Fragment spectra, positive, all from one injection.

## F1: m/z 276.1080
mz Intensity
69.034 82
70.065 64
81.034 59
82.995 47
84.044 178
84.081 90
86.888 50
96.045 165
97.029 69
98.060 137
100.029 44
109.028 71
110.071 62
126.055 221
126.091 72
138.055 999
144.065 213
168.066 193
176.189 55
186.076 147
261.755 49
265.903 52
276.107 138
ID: Composition C11H18NO7+; not identified further. Likely class: Organooxygen compounds. Observed at 1.4 min.
Peak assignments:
  276.107 C11H18NO7+ (precursor)
  186.076 C8H12NO4+
  168.066 C8H10NO3+
  144.065 C6H10NO3+
  138.055 C7H8NO2+
  126.091 C7H12NO+
  126.055 C6H8NO2+
  109.028 C6H5O2+
  98.060 C5H8NO+
  97.029 C5H5O2+
  96.045 C5H6NO+
  84.081 C5H10N+
  84.044 C4H6NO+
  81.034 C5H5O+
  70.065 C4H8N+
  69.034 C4H5O+

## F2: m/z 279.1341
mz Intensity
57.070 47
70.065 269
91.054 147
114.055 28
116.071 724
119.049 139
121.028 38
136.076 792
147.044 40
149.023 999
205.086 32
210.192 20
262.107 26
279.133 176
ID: Likely formula C14H18N2O4 ([M+H]+, ion C14H19N2O4+). Observed at 2.3 min.
Peak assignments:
  279.133 C14H19N2O4+ (precursor)
  149.023 C8H5O3+
  147.044 C9H7O2+
  136.076 C8H10NO+
  119.049 C8H7O+
  116.071 C5H10NO2+
  91.054 C7H7+
  70.065 C4H8N+
  57.070 C4H9+
Chance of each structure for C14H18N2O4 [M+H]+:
  0.26 tyrosyl-proline, NC(Cc1ccc(O)cc1)C(=O)N1CCCC1C(=O)O
  0.74 not listed

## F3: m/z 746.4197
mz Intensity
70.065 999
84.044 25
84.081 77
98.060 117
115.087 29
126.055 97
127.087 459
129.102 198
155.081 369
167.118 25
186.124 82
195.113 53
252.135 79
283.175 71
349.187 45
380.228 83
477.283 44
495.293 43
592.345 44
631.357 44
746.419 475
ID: Likely formula C35H55N9O9 ([M+H]+, ion C35H56N9O9+). Likely class: Polypeptides. Observed at 3.0 min.
Peak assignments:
  746.419 C35H56N9O9+ (precursor)
  252.135 C12H18N3O3+
  195.113 C10H15N2O2+
  186.124 C8H16N3O2+
  155.081 C7H11N2O2+
  129.102 C6H13N2O+
  127.087 C6H11N2O+
  126.055 C6H8NO2+
  98.060 C5H8NO+
  84.081 C5H10N+
  70.065 C4H8N+
Chance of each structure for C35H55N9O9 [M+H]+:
  0.15 NCCCCC(NC(=O)CNC(=O)C1CCCN1C(=O)C1CCCN1C(=O)C1CCCN1C(=O)C1CCCN1C(=O)CN)C(=O)N1CCCC1C(=O)O (in silico)
  0.85 not listed

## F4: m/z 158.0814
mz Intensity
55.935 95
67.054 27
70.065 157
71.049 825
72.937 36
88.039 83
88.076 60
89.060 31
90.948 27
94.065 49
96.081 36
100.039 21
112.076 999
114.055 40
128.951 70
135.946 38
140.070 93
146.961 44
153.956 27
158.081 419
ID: Likely formula C7H11NO3 ([M+H]+, ion C7H12NO3+). Observed at 2.6 min.
Peak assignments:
  158.081 C7H12NO3+ (precursor)
  140.070 C7H10NO2+
  114.055 C5H8NO2+
  112.076 C6H10NO+
  94.065 C6H8N+
  88.076 C4H10NO+
  88.039 C3H6NO2+
  71.049 C4H7O+
  70.065 C4H8N+

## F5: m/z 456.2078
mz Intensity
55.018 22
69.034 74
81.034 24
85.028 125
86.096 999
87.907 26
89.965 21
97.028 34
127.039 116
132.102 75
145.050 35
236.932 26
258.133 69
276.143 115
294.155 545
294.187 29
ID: Composition C18H34NO12+; not identified further. Observed at 1.5 min.
Peak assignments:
  294.155 C12H24NO7+
  276.143 C12H22NO6+
  258.133 C12H20NO5+
  132.102 C6H14NO2+
  127.039 C6H7O3+
  86.096 C5H12N+
  85.028 C4H5O2+
  69.034 C4H5O+

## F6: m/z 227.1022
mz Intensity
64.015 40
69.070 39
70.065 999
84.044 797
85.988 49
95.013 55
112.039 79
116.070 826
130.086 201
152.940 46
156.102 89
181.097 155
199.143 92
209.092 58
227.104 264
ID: Neutral formula C10H14N2O4 ([M+H]+); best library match PyroGlu-Pro, SMILES O=C1CCC(C(=O)N2CCCC2C(=O)O)N1. (Organic acids and derivatives / Carboxylic acids and derivatives). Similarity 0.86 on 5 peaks. Observed at 2.0 min.
Peak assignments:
  227.104 C10H15N2O4+ (precursor)
  209.092 C10H13N2O3+
  181.097 C9H13N2O2+
  116.070 C5H10NO2+
  84.044 C4H6NO+
  70.065 C4H8N+ pyrrolinium (proline/pyrrolidine immonium)

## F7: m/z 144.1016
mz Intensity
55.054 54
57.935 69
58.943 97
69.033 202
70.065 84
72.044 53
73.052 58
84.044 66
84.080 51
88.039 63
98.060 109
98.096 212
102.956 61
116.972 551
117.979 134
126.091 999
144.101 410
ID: Composition C7H14NO2+; not identified further. Observed at 2.3 min.
Peak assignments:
  144.101 C7H14NO2+ (precursor)
  126.091 C7H12NO+
  98.096 C6H12N+
  98.060 C5H8NO+
  88.039 C3H6NO2+
  84.080 C5H10N+
  84.044 C4H6NO+
  72.044 C3H6NO+
  70.065 C4H8N+
  69.033 C4H5O+
  55.054 C4H7+

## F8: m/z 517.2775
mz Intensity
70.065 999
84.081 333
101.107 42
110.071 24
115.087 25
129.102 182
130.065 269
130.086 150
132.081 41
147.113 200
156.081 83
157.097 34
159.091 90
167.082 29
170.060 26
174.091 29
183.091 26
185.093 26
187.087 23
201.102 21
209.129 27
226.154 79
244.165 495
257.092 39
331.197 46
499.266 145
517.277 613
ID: Likely formula C25H36N6O6 ([M+H]+, ion C25H37N6O6+). Likely class: Polypeptides. Observed at 3.0 min.
Peak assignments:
  517.277 C25H37N6O6+ (precursor)
  499.266 C25H35N6O5+
  331.197 C14H27N4O5+
  244.165 C11H22N3O3+
  226.154 C11H20N3O2+
  159.091 C10H11N2+
  156.081 C11H10N+
  147.113 C6H15N2O2+
  132.081 C9H10N+
  130.086 C6H12NO2+
  130.065 C9H8N+
  129.102 C6H13N2O+
  101.107 C5H13N2+
  84.081 C5H10N+
  70.065 C4H8N+
Chance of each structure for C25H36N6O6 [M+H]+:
  0.20 NCCCCC(NC(=O)C1CCCN1C(=O)C(CO)NC(=O)C(N)Cc1c[nH]c2ccccc12)C(=O)O (in silico)
  0.80 not listed

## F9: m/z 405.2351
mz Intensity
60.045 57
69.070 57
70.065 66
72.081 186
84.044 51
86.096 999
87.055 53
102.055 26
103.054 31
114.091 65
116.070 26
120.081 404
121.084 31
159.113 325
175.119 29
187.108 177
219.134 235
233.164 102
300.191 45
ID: Likely formula C17H32N4O7 ([M+H]+, ion C17H33N4O7+). Likely class: Polypeptides. Observed at 3.3 min.
Peak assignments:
  300.191 C14H26N3O4+
  233.164 C14H21N2O+
  219.134 C9H19N2O4+
  187.108 C8H15N2O3+
  159.113 C7H15N2O2+
  120.081 C8H10N+
  114.091 C6H12NO+
  87.055 C3H7N2O+
  86.096 C5H12N+
  84.044 C4H6NO+
  72.081 C4H10N+
  70.065 C4H8N+
  69.070 C5H9+
  60.045 C2H6NO+
Chance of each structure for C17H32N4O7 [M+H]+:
  0.44 CC(C)CC(NC(=O)C(NC(=O)C(N)CO)C(C)C)C(=O)NC(CO)C(=O)O
  0.04 CCC(C)C(NC(=O)C(NC(=O)C(N)CO)C(C)C)C(=O)NC(CO)C(=O)O (in silico)
  0.52 not listed

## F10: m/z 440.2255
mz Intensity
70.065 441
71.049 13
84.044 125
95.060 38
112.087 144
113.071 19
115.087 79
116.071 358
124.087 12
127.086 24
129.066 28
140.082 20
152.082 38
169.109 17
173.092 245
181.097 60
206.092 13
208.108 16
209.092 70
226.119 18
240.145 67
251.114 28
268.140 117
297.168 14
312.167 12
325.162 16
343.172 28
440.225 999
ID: Likely formula C18H29N7O6 ([M+H]+, ion C18H30N7O6+). Likely class: Polypeptides. Observed at 1.5 min.
Peak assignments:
  440.225 C18H30N7O6+ (precursor)
  343.172 C13H23N6O5+
  268.140 C11H18N5O3+
  251.114 C11H15N4O3+
  226.119 C10H16N3O3+
  209.092 C10H13N2O3+
  181.097 C9H13N2O2+
  173.092 C7H13N2O3+
  152.082 C7H10N3O+
  140.082 C6H10N3O+
  129.066 C5H9N2O2+
  127.086 C6H11N2O+
  116.071 C5H10NO2+
  115.087 C5H11N2O+
  113.071 C5H9N2O+
  112.087 C5H10N3+
  95.060 C5H7N2+
  84.044 C4H6NO+
  70.065 C4H8N+
Chance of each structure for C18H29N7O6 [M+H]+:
  0.21 N=C(N)NCCCC(NC(=O)C1CCC(=O)N1)C(=O)NCC(=O)N1CCCC1C(=O)O (in silico)
  0.79 not listed

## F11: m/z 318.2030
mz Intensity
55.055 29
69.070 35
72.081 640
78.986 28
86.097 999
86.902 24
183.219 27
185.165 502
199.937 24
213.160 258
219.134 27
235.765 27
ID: Likely formula C14H27N3O5 ([M+H]+, ion C14H28N3O5+). Observed at 1.9 min.
Peak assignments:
  213.160 C11H21N2O2+
  185.165 C10H21N2O+
  86.097 C5H12N+
  72.081 C4H10N+
Chance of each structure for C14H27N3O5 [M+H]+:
  0.13 Val-Ile-Ser, CCC(C)C(NC(=O)C(N)C(C)C)C(=O)NC(CO)C(=O)O
  0.06 Val-Leu-Ser, CC(C)CC(NC(=O)C(N)C(C)C)C(=O)NC(CO)C(=O)O
  0.06 Ile-Val-Ser, CCC(C)C(N)C(=O)NC(C(=O)NC(CO)C(=O)O)C(C)C
  0.03 Leu-Val-Ser, CC(C)CC(N)C(=O)NC(C(=O)NC(CO)C(=O)O)C(C)C
  0.72 not listed

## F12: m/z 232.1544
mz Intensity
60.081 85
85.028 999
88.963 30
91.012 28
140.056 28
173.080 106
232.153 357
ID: acylcarnitine; CAR 4:0; C11H21NO4; [M+H]+. Observed at 2.5 min.
Peak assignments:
  232.153 C11H22NO4+ (precursor)
  173.080 C8H13O4+
  85.028 C4H5O2+
  60.081 C3H10N+

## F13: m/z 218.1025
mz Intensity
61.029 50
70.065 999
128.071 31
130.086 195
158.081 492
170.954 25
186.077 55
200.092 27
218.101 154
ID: Likely formula C9H15NO5 ([M+H]+, ion C9H16NO5+). Likely class: Carboxylic acids and derivatives. Observed at 2.9 min.
Peak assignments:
  218.101 C9H16NO5+ (precursor)
  186.077 C8H12NO4+
  158.081 C7H12NO3+
  130.086 C6H12NO2+
  70.065 C4H8N+
  61.029 C2H5O2+
Chance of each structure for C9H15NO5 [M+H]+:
  0.13 COC(=O)C1CCCN1C(=O)C(O)CO (in silico)
  0.87 not listed

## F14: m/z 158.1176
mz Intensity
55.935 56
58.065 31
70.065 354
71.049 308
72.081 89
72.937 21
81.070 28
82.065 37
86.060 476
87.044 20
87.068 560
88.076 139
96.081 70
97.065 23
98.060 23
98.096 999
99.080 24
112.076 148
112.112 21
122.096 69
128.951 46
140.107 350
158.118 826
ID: Likely formula C8H15NO2 ([M+H]+, ion C8H16NO2+). Observed at 3.2 min.
Peak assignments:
  158.118 C8H16NO2+ (precursor)
  140.107 C8H14NO+
  122.096 C8H12N+
  112.076 C6H10NO+
  98.096 C6H12N+
  96.081 C6H10N+
  88.076 C4H10NO+
  86.060 C4H8NO+
  72.081 C4H10N+
  71.049 C4H7O+
  70.065 C4H8N+

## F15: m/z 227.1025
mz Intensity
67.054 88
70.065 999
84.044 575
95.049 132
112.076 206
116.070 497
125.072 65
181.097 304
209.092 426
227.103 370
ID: Neutral formula C10H14N2O4 ([M+H]+); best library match PyroGlu-Pro, SMILES O=C1CCC(C(=O)N2CCCC2C(=O)O)N1. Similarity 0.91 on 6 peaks. Observed at 1.6 min.
Peak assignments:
  227.103 C10H15N2O4+ (precursor)
  209.092 C10H13N2O3+
  181.097 C9H13N2O2+
  116.070 C5H10NO2+
  84.044 C4H6NO+
  70.065 C4H8N+ pyrrolinium (proline/pyrrolidine immonium)

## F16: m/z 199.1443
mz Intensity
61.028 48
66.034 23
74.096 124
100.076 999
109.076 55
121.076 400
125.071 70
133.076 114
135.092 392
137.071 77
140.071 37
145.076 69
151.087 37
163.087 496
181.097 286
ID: Composition C10H19N2O2+; not identified further. Observed at 1.6 min.
Peak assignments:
  137.071 C7H9N2O+
  135.092 C8H11N2+
  133.076 C8H9N2+
  125.071 C6H9N2O+
  121.076 C7H9N2+
  109.076 C6H9N2+
  100.076 C5H10NO+
  74.096 C4H12N+
  61.028 C2H5O2+

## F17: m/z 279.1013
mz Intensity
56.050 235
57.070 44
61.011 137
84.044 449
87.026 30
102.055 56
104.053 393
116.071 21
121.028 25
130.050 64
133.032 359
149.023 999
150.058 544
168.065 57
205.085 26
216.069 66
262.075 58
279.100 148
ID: [M+H]+ of C10H18N2O5S. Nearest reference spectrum gamma-Glutamylmethionine, S(C)CCC(N=C(O)CCC(N)C(=O)O)C(=O)O; the fit is partial, so an isomer is as likely. Class: Organic acids and derivatives > Carboxylic acids and derivatives. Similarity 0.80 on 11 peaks. Observed at 1.5 min.
Peak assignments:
  279.100 C10H19N2O5S+ (precursor)
  168.065 C8H10NO3+
  150.058 C5H12NO2S+
  149.023 C8H5O3+
  133.032 C5H9O2S+
  130.050 C5H8NO3+
  104.053 C4H10NS+
  102.055 C4H8NO2+
  87.026 C4H7S+
  84.044 C4H6NO+
  61.011 C2H5S+
  56.050 C3H6N+

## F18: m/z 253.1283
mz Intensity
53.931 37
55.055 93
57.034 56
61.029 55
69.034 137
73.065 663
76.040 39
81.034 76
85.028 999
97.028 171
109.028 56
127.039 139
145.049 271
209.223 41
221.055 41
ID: Likely formula C10H20O7 ([M+H]+, ion C10H21O7+). Observed at 1.5 min.
Peak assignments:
  127.039 C6H7O3+
  109.028 C6H5O2+
  97.028 C5H5O2+
  85.028 C4H5O2+
  81.034 C5H5O+
  73.065 C4H9O+
  69.034 C4H5O+
  61.029 C2H5O2+
  57.034 C3H5O+
  55.055 C4H7+

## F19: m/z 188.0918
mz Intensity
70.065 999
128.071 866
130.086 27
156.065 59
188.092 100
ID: Composition C8H14NO4+; not identified further. Likely class: Carboxylic acids and derivatives. Observed at 3.2 min.
Peak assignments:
  188.092 C8H14NO4+ (precursor)
  156.065 C7H10NO3+
  128.071 C6H10NO2+
  70.065 C4H8N+

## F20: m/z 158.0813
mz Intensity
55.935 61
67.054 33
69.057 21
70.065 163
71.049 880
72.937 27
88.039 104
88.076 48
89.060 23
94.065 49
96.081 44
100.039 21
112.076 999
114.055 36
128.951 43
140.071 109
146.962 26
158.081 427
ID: Likely formula C7H11NO3 ([M+H]+, ion C7H12NO3+). Observed at 3.1 min.
Peak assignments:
  158.081 C7H12NO3+ (precursor)
  140.071 C7H10NO2+
  112.076 C6H10NO+
  96.081 C6H10N+
  94.065 C6H8N+
  88.076 C4H10NO+
  88.039 C3H6NO2+
  71.049 C4H7O+
  70.065 C4H8N+

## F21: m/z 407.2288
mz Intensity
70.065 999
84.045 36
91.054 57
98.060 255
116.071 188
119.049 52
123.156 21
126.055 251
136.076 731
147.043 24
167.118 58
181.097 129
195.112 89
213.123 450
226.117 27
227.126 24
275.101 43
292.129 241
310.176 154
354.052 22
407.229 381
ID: Likely formula C20H30N4O5 ([M+H]+, ion C20H31N4O5+). Observed at 2.7 min.
Peak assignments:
  407.229 C20H31N4O5+ (precursor)
  310.176 C15H24N3O4+
  292.129 C14H18N3O4+
  275.101 C14H15N2O4+
  213.123 C10H17N2O3+
  195.112 C10H15N2O2+
  181.097 C9H13N2O2+
  167.118 C9H15N2O+
  136.076 C8H10NO+
  126.055 C6H8NO2+
  119.049 C8H7O+
  116.071 C5H10NO2+
  98.060 C5H8NO+
  91.054 C7H7+
  70.065 C4H8N+
Chance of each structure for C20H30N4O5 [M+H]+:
  0.19 O=C(O)C1CCCN1C(=O)C1CCCN1C(=O)C1CCCN1C(=O)C1CCCN1 (in silico)
  0.06 O=C(OC(=O)C1CCCN1C(=O)C1CCCN1)C1CCCN1C(=O)C1CCCN1
  0.75 not listed

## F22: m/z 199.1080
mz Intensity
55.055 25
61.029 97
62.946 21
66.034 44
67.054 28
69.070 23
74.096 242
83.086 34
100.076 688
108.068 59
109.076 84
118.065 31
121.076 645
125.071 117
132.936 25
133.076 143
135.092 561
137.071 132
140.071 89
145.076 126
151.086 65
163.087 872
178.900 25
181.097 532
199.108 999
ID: Likely formula C9H14N2O3 ([M+H]+, ion C9H15N2O3+). Likely class: Diazines. Observed at 1.6 min.
Peak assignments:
  199.108 C9H15N2O3+ (precursor)
  181.097 C9H13N2O2+
  163.087 C9H11N2O+
  151.086 C8H11N2O+
  145.076 C9H9N2+
  140.071 C7H10NO2+
  137.071 C7H9N2O+
  135.092 C8H11N2+
  133.076 C8H9N2+
  125.071 C6H9N2O+
  121.076 C7H9N2+
  109.076 C6H9N2+
  100.076 C5H10NO+
  74.096 C4H12N+
  66.034 C4H4N+
  61.029 C2H5O2+
Chance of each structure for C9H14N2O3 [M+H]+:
  0.16 4-(6-methylpyrazin-2-yl)butane-1,2,3-triol, Cc1cncc(CC(O)C(O)CO)n1
  0.13 2-Methyl-3-(2',3',4'-trihydroxybutyl)pyrazine, Cc1nccnc1CC(O)C(O)CO
  0.71 not listed

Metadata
Species: Homo sapiens
MS platform: Q Exactive
Clinical group: cystic fibrosis
Treatment: before Trikafta
Project: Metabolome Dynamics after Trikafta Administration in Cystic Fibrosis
